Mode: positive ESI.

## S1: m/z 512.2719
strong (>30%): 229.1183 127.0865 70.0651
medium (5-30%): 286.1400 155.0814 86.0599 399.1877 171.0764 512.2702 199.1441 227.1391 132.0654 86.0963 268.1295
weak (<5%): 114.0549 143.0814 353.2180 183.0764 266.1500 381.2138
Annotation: Ion C23H38N5O8+, likely [M+H]+ of C23H37N5O8; structure open. (p = 0.98). Observed at 138 s.
Peaks: 70.0651 C4H8N+ | 86.0599 C4H8NO+ | 86.0963 C5H12N+ | 114.0549 C5H8NO2+ | 127.0865 C6H11N2O+ | 132.0654 C5H10NO3+ | 155.0814 C7H11N2O2+ | 171.0764 C7H11N2O3+ | 199.1441 C10H19N2O2+ | 227.1391 C11H19N2O3+ | 229.1183 C10H17N2O4+ | 268.1295 C12H18N3O4+ | 286.1400 C12H20N3O5+ | 399.1877 C17H27N4O7+ loss of C6H11NO | 512.2702 C23H38N5O8+ (precursor)

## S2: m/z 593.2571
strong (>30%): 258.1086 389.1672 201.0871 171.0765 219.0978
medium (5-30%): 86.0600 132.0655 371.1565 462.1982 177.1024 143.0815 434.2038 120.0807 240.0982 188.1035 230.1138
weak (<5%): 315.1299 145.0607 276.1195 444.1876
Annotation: Ion C26H37N6O10+, likely [M+H]+ of C26H36N6O10; structure open. (p = 0.99). Observed at 139 s.
Chance of each structure for C26H36N6O10 [M+H]+: NCC(=O)NC(Cc1ccccc1)C(=O)N1CC(O)CC1C(=O)NCC(=O)NC(CO)C(=O)N1CC(O)CC1C(=O)O (in silico): 0.21 | something else: 0.79
Peaks: 86.0600 C4H8NO+ | 120.0807 C8H10N+ | 132.0655 C5H10NO3+ | 143.0815 C6H11N2O2+ | 171.0765 C7H11N2O3+ | 177.1024 C10H13N2O+ | 188.1035 C7H14N3O3+ | 201.0871 C8H13N2O4+ | 219.0978 C8H15N2O5+ | 230.1138 C9H16N3O4+ | 240.0982 C10H14N3O4+ | 258.1086 C10H16N3O5+ | 371.1565 C15H23N4O7+ | 389.1672 C15H25N4O8+ | 462.1982 C21H28N5O7+ loss of C5H9NO3

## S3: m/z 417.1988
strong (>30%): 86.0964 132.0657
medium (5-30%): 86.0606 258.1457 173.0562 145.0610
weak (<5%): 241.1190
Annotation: Ion C17H29N4O8+, likely [M+H]+ of C17H28N4O8; structure open. Class: Carboxylic acids and derivatives. (p = 0.99). Observed at 139 s.
Chance of each structure for C17H28N4O8 [M+H]+: CCC(C)C(NC(=O)C(CC(=O)O)NC(=O)CN)C(=O)N1CC(O)CC1C(=O)O (in silico): 0.15 | CC(C)CC(NC(=O)C(CC(=O)O)NC(=O)CN)C(=O)N1CC(O)CC1C(=O)O (in silico): 0.04 | something else: 0.81
Peaks: 86.0606 C4H8NO+ | 86.0964 C5H12N+ | 132.0657 C5H10NO3+ | 145.0610 C5H9N2O3+ | 173.0562 C6H9N2O4+ | 241.1190 C11H17N2O4+ loss of C6H12N2O4 | 258.1457 C11H20N3O4+ loss of C6H9NO4

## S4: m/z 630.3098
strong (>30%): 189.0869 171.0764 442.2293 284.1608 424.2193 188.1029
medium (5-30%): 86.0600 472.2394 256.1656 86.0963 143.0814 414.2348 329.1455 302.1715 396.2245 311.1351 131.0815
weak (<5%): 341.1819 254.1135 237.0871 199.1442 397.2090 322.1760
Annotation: Ion C26H44N7O11+, likely [M+H]+ of C26H43N7O11; structure open. Class: Carboxylic acids and derivatives. (p = 0.96). Observed at 141 s.
Peaks: 86.0600 C4H8NO+ | 86.0963 C5H12N+ | 131.0815 C5H11N2O2+ | 143.0814 C6H11N2O2+ | 171.0764 C7H11N2O3+ | 188.1029 C7H14N3O3+ | 189.0869 C7H13N2O4+ | 254.1135 C11H16N3O4+ | 256.1656 C12H22N3O3+ | 311.1351 C13H19N4O5+ | 472.2394 C20H34N5O8+ loss of C6H10N2O3

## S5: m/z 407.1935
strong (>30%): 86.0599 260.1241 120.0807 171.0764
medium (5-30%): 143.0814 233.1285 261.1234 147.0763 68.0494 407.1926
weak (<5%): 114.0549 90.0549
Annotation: Ion C19H27N4O6+, likely [M+H]+ of C19H26N4O6; structure open. Class: Carboxylic acids and derivatives. (p = 1.00). Observed at 142 s.
Chance of each structure for C19H26N4O6 [M+H]+: CC(NC(=O)CNC(=O)C1CC(O)CN1C(=O)C(N)Cc1ccccc1)C(=O)O (in silico): 0.20 | something else: 0.80
Peaks: 68.0494 C4H6N+ | 86.0599 C4H8NO+ | 114.0549 C5H8NO2+ | 120.0807 C8H10N+ | 143.0814 C6H11N2O2+ | 147.0763 C5H11N2O3+ | 171.0764 C7H11N2O3+ | 233.1285 C13H17N2O2+ loss of C6H10N2O4 | 260.1241 C10H18N3O5+ loss of C9H9NO | 261.1234 C14H17N2O3+ loss of C5H10N2O3 | 407.1926 C19H27N4O6+ (precursor)

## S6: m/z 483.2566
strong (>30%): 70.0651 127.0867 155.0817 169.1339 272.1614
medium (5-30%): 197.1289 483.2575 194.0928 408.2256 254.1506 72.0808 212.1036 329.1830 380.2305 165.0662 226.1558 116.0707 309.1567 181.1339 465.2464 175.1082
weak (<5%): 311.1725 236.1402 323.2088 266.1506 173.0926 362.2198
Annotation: Ion C21H35N6O7+, likely [M+H]+ of C21H34N6O7; structure open. Class: Polypeptides. (p = 0.98). Observed at 134 s.
Chance of each structure for C21H34N6O7 [M+H]+: CC(C)C(NC(=O)C1CCCN1C(=O)CNC(=O)C1CCCN1C(=O)CN)C(=O)NCC(=O)O (in silico): 0.18 | something else: 0.82
Peaks: 70.0651 C4H8N+ | 72.0808 C4H10N+ | 116.0707 C5H10NO2+ | 127.0867 C6H11N2O+ | 155.0817 C7H11N2O2+ | 165.0662 C8H9N2O2+ | 169.1339 C9H17N2O+ | 175.1082 C7H15N2O3+ | 181.1339 C10H17N2O+ | 194.0928 C9H12N3O2+ | 197.1289 C10H17N2O2+ | 212.1036 C9H14N3O3+ | 226.1558 C11H20N3O2+ | 236.1402 C12H18N3O2+ | 254.1506 C12H20N3O3+ | 272.1614 C12H22N3O4+ | 309.1567 C14H21N4O4+ loss of C7H14N2O3 | 323.2088 C16H27N4O3+ loss of C5H8N2O4 | 329.1830 C14H25N4O5+ loss of C7H10N2O2 | 465.2464 C21H33N6O6+ loss of H2O | 483.2575 C21H35N6O7+ (precursor)

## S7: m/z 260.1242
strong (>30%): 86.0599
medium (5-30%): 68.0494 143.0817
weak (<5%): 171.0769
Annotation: Composition C10H18N3O5+; not identified further. Class: Carboxylic acids and derivatives. (p = 1.00). Observed at 143 s.
Peaks: 68.0494 C4H6N+ loss of C6H12N2O5 | 86.0599 C4H8NO+ loss of C6H10N2O4 | 143.0817 C6H11N2O2+ loss of C4H7NO3 | 171.0769 C7H11N2O3+ loss of C3H7NO2

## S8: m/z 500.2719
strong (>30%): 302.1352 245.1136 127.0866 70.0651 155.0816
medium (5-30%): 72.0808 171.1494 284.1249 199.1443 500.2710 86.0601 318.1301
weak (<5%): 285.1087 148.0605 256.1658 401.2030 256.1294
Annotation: Ion C22H38N5O8+, likely [M+H]+ of C22H37N5O8; structure open. Class: Polypeptides. (p = 1.00). Observed at 135 s.
Chance of each structure for C22H37N5O8 [M+H]+: CC(C)C(N)C(=O)NC(C(=O)NCC(=O)N1CCCC1C(=O)NC(CCC(=O)O)C(=O)O)C(C)C (in silico): 0.17 | something else: 0.83
Peaks: 70.0651 C4H8N+ | 72.0808 C4H10N+ | 86.0601 C4H8NO+ | 127.0866 C6H11N2O+ | 148.0605 C5H10NO4+ | 155.0816 C7H11N2O2+ | 171.1494 C9H19N2O+ | 199.1443 C10H19N2O2+ | 245.1136 C10H17N2O5+ | 284.1249 C12H18N3O5+ | 285.1087 C12H17N2O6+ | 302.1352 C12H20N3O6+ loss of C10H18N2O2 | 318.1301 C12H20N3O7+ loss of C10H18N2O | 500.2710 C22H38N5O8+ (precursor)

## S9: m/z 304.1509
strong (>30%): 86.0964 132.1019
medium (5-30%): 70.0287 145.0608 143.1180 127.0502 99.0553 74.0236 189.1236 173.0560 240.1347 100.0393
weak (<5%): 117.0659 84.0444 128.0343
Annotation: Ion C12H22N3O6+, likely [M+H]+ of C12H21N3O6; structure open. Class: Polypeptides. (p = 0.97). Observed at 146 s.
Chance of each structure for C12H21N3O6 [M+H]+: Asp-Gly-Leu, CC(C)CC(NC(=O)CNC(=O)C(N)CC(=O)O)C(=O)O: 0.16 | Asp-Gly-Ile, CCC(C)C(NC(=O)CNC(=O)C(N)CC(=O)O)C(=O)O: 0.09 | something else: 0.75
Peaks: 70.0287 C3H4NO+ | 74.0236 C2H4NO2+ | 84.0444 C4H6NO+ | 86.0964 C5H12N+ | 99.0553 C4H7N2O+ | 100.0393 C4H6NO2+ | 117.0659 C4H9N2O2+ loss of C8H13NO4 | 127.0502 C5H7N2O2+ loss of C7H15NO4 | 132.1019 C6H14NO2+ loss of C6H8N2O4 | 143.1180 C7H15N2O+ loss of C5H7NO5 | 145.0608 C5H9N2O3+ loss of C7H13NO3 | 173.0560 C6H9N2O4+ loss of C6H13NO2 | 189.1236 C8H17N2O3+ loss of C4H5NO3 | 240.1347 C11H18N3O3+ loss of CH2O2 + H2O

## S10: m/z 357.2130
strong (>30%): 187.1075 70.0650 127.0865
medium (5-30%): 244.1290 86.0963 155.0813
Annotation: Ion C16H29N4O5+, likely [M+H]+ of C16H28N4O5; structure open. Class: Polypeptides. (p = 1.00). Observed at 140 s.
Chance of each structure for C16H28N4O5 [M+H]+: CCC(C)C(N)C(=O)NCC(=O)N1CCCC1C(=O)NC(C)C(=O)O (in silico): 0.20 | something else: 0.80
Peaks: 70.0650 C4H8N+ | 86.0963 C5H12N+ | 127.0865 C6H11N2O+ | 155.0813 C7H11N2O2+ | 187.1075 C8H15N2O3+ loss of C8H14N2O2 | 244.1290 C10H18N3O4+ loss of C6H11NO

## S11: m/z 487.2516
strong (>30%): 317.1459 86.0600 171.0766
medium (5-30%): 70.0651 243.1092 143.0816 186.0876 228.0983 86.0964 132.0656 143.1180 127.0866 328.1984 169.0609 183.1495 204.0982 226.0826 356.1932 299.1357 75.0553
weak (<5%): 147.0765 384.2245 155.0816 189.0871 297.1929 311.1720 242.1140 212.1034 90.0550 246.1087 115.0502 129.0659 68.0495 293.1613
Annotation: Ion C20H35N6O8+, likely [M+H]+ of C20H34N6O8; structure open. (p = 0.99). Observed at 134 s.
Peaks: 70.0651 C4H8N+ | 75.0553 C2H7N2O+ | 86.0600 C4H8NO+ | 86.0964 C5H12N+ | 127.0866 C6H11N2O+ | 132.0656 C5H10NO3+ | 143.0816 C6H11N2O2+ | 143.1180 C7H15N2O+ | 147.0765 C5H11N2O3+ | 155.0816 C7H11N2O2+ | 169.0609 C7H9N2O3+ | 171.0766 C7H11N2O3+ | 183.1495 C10H19N2O+ | 186.0876 C7H12N3O3+ | 189.0871 C7H13N2O4+ | 204.0982 C7H14N3O4+ | 226.0826 C9H12N3O4+ | 228.0983 C9H14N3O4+ | 243.1092 C9H15N4O4+ | 297.1929 C14H25N4O3+ loss of C6H10N2O5 | 299.1357 C12H19N4O5+ loss of C8H16N2O3 | 317.1459 C12H21N4O6+ loss of C8H14N2O2 | 328.1984 C14H26N5O4+ loss of C6H9NO4 | 356.1932 C15H26N5O5+ loss of C5H9NO3 | 384.2245 C17H30N5O5+ loss of C3H5NO3

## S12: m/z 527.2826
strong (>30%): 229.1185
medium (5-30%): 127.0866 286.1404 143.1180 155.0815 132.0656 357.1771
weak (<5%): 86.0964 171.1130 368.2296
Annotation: Ion C23H39N6O8+, likely [M+H]+ of C23H38N6O8; structure open. Class: Polypeptides. (p = 0.96). Observed at 144 s.
Chance of each structure for C23H38N6O8 [M+H]+: CC(C)CC(NC(=O)CN)C(=O)NC(C)C(=O)NCC(=O)N1CCCC1C(=O)N1C(O)CCC1C(=O)O: 0.09 | CC(C)CC(NC(=O)CN)C(=O)NC(C)C(=O)NCC(=O)N1CCCC1C(=O)N1CC(O)CC1C(=O)O (in silico): 0.05 | something else: 0.86
Peaks: 86.0964 C5H12N+ | 127.0866 C6H11N2O+ | 132.0656 C5H10NO3+ | 143.1180 C7H15N2O+ | 155.0815 C7H11N2O2+ | 229.1185 C10H17N2O4+ | 286.1404 C12H20N3O5+ | 357.1771 C15H25N4O6+ loss of C8H14N2O2

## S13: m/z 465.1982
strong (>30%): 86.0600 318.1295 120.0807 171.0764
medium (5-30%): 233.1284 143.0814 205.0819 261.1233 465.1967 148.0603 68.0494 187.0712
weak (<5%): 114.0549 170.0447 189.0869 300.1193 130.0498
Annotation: Ion C21H29N4O8+, likely [M+H]+ of C21H28N4O8; structure open. Class: Carboxylic acids and derivatives. (p = 1.00). Observed at 140 s.
Chance of each structure for C21H28N4O8 [M+H]+: NC(Cc1ccccc1)C(=O)N1CC(O)CC1C(=O)NCC(=O)NC(CCC(=O)O)C(=O)O (in silico): 0.21 | something else: 0.79
Peaks: 68.0494 C4H6N+ | 86.0600 C4H8NO+ | 114.0549 C5H8NO2+ | 120.0807 C8H10N+ | 143.0814 C6H11N2O2+ | 148.0603 C5H10NO4+ | 170.0447 C7H8NO4+ | 171.0764 C7H11N2O3+ | 187.0712 C7H11N2O4+ | 189.0869 C7H13N2O4+ | 205.0819 C7H13N2O5+ | 233.1284 C13H17N2O2+ | 261.1233 C14H17N2O3+ | 318.1295 C12H20N3O7+ loss of C9H9NO | 465.1967 C21H29N4O8+ (precursor)

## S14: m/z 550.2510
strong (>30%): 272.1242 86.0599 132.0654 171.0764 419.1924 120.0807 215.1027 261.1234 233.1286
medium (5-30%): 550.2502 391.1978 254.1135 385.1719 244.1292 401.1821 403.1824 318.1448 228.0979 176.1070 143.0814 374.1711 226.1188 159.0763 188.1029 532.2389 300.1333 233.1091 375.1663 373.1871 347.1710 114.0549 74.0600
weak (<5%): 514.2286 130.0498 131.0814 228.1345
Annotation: Ion C25H36N5O9+, likely [M+H]+ of C25H35N5O9; structure open. Class: Carboxylic acids and derivatives. (p = 0.99). Observed at 141 s.
Peaks: 74.0600 C3H8NO+ | 86.0599 C4H8NO+ | 114.0549 C5H8NO2+ | 120.0807 C8H10N+ | 130.0498 C5H8NO3+ | 132.0654 C5H10NO3+ | 143.0814 C6H11N2O2+ | 159.0763 C6H11N2O3+ | 171.0764 C7H11N2O3+ | 176.1070 C11H14NO+ | 188.1029 C7H14N3O3+ | 215.1027 C9H15N2O4+ | 226.1188 C10H16N3O3+ | 228.0979 C9H14N3O4+ | 233.1286 C13H17N2O2+ | 244.1292 C10H18N3O4+ | 254.1135 C11H16N3O4+ | 261.1234 C14H17N2O3+ | 272.1242 C11H18N3O5+ | 300.1333 C16H18N3O3+ | 318.1448 C16H20N3O4+ | 347.1710 C17H23N4O4+ | 374.1711 C19H24N3O5+ loss of C6H12N2O4 | 385.1719 C16H25N4O7+ loss of C9H11NO2 | 403.1824 C16H27N4O8+ loss of C9H9NO | 419.1924 C20H27N4O6+ loss of C5H9NO3 | 514.2286 C25H32N5O7+ loss of 2 H2O | 532.2389 C25H34N5O8+ loss of H2O | 550.2502 C25H36N5O9+ (precursor)

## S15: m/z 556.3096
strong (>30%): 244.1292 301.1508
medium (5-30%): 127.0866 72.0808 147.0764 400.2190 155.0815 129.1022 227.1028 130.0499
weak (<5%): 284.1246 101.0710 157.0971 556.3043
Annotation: Ion C24H42N7O8+, likely [M+H]+ of C24H41N7O8; structure open. (p = 0.97). Observed at 145 s.
Peaks: 72.0808 C4H10N+ | 127.0866 C6H11N2O+ | 129.1022 C6H13N2O+ | 130.0499 C5H8NO3+ | 147.0764 C5H11N2O3+ | 155.0815 C7H11N2O2+ | 227.1028 C10H15N2O4+ | 244.1292 C10H18N3O4+ | 301.1508 C12H21N4O5+ | 400.2190 C17H30N5O6+ loss of C7H12N2O2 | 556.3043 C24H42N7O8+ (precursor)

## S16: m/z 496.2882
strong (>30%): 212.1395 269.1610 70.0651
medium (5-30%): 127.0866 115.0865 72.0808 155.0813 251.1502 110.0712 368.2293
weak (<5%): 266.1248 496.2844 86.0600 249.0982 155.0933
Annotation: Ion C22H38N7O6+, likely [M+H]+ of C22H37N7O6; structure open. (p = 0.99). Observed at 138 s.
Peaks: 70.0651 C4H8N+ | 72.0808 C4H10N+ | 110.0712 C5H8N3+ | 115.0865 C5H11N2O+ | 127.0866 C6H11N2O+ | 155.0813 C7H11N2O2+ | 212.1395 C10H18N3O2+ | 251.1502 C12H19N4O2+ | 266.1248 C11H16N5O3+ | 269.1610 C12H21N4O3+ | 368.2293 C17H30N5O4+ loss of C5H8N2O2 | 496.2844 C22H38N7O6+ (precursor)

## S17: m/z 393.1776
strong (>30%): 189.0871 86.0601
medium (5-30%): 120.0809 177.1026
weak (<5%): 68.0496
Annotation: Ion C18H25N4O6+, likely [M+H]+ of C18H24N4O6; structure open. Class: Carboxylic acids and derivatives. (p = 1.00). Observed at 134 s.
Chance of each structure for C18H24N4O6 [M+H]+: NC(Cc1ccccc1)C(=O)NCC(=O)N1CC(O)CC1C(=O)NCC(=O)O (in silico): 0.19 | NCC(=O)NC(Cc1ccccc1)C(=O)N1CC(O)CC1C(=O)NCC(=O)O (in silico): 0.03 | something else: 0.78
Peaks: 86.0601 C4H8NO+ | 120.0809 C8H10N+ | 177.1026 C10H13N2O+ | 189.0871 C7H13N2O4+

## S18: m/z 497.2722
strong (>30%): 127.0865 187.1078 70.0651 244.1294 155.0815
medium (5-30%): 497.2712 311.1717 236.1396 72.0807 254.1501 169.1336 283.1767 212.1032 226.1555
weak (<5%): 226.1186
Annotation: Ion C22H37N6O7+, likely [M+H]+ of C22H36N6O7; structure open. Class: Polypeptides. (p = 0.95). Observed at 144 s.
Chance of each structure for C22H36N6O7 [M+H]+: CC(NC(=O)C1CCCN1C(=O)CNC(=O)C(NC(=O)C1CCCN1C(=O)CN)C(C)C)C(=O)O: 0.62 | something else: 0.38
Peaks: 70.0651 C4H8N+ | 72.0807 C4H10N+ | 127.0865 C6H11N2O+ | 155.0815 C7H11N2O2+ | 169.1336 C9H17N2O+ | 187.1078 C8H15N2O3+ | 212.1032 C9H14N3O3+ | 226.1555 C11H20N3O2+ | 236.1396 C12H18N3O2+ | 244.1294 C10H18N3O4+ | 254.1501 C12H20N3O3+ | 283.1767 C13H23N4O3+ | 311.1717 C14H23N4O4+ loss of C8H14N2O3 | 497.2712 C22H37N6O7+ (precursor)

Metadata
Species: Burkholderia
MS platform: Orbitrap ID-X
Preparation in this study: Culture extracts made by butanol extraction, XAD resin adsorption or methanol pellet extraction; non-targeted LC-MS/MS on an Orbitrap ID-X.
Medium: 2S4G
Extract: methanol pellet extraction
Method: Orbitrap ID-X LC-MS/MS
Project: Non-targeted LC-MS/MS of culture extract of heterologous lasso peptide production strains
